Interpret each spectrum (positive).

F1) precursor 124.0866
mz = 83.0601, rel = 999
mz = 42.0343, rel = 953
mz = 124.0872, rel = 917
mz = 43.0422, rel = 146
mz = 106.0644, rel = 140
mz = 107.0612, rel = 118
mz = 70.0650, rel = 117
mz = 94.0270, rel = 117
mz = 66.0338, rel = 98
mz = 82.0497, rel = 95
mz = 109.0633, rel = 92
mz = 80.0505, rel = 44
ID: The ion is C6H10N3+. Confidence 1.00.
Peak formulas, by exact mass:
124.0872 C6H10N3+ precursor
107.0612 C6H7N2+ (loss of NH3)
83.0601 C4H7N2+ (loss of C2H3N)
70.0650 C4H8N+ (loss of C2H2N2)
66.0338 C4H4N+ (loss of C2H6N2)
42.0343 C2H4N+ (loss of C4H6N2)

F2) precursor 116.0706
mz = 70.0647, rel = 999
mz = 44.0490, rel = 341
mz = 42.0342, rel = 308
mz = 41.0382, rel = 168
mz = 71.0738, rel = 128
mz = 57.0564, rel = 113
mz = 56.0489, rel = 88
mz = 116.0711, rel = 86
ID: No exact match. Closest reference: N-Methylisoleucine, CCC(C)C(NC)C(=O)O ([M+H]+ 146.1176), shifted by -30.0470 (-C2H6). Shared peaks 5, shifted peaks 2. Ion C5H10NO2+, neutral C5H9NO2. The link is tentative. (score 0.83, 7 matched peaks).
Peak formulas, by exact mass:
116.0711 C5H10NO2+ precursor
70.0647 C4H8N+ (loss of CH2O2)
56.0489 C3H6N+ (loss of C2H4O2)
44.0490 C2H6N+ (loss of C3H4O2)
42.0342 C2H4N+ (loss of C3H6O2)
41.0382 C3H5+ (loss of C2H5NO2)

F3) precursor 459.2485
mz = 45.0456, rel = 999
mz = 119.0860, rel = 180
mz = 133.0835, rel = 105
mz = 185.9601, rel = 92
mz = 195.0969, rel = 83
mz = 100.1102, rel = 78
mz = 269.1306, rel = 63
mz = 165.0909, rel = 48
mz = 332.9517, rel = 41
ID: Not annotated.

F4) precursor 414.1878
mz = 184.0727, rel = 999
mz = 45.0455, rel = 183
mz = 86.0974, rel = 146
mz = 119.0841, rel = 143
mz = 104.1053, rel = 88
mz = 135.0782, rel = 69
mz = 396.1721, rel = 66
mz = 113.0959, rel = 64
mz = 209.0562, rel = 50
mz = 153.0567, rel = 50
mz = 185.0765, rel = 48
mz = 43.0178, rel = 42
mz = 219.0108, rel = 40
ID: No confident match or formula.

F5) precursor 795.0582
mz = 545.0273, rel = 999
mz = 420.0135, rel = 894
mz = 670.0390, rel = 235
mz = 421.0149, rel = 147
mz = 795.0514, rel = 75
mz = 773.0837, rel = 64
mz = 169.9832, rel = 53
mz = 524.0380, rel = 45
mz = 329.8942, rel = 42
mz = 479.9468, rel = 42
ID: Not annotated.

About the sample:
Organism or sample type: Homo sapiens
Mass spectrometer: 6545 Q-TOF LC/MS
Title: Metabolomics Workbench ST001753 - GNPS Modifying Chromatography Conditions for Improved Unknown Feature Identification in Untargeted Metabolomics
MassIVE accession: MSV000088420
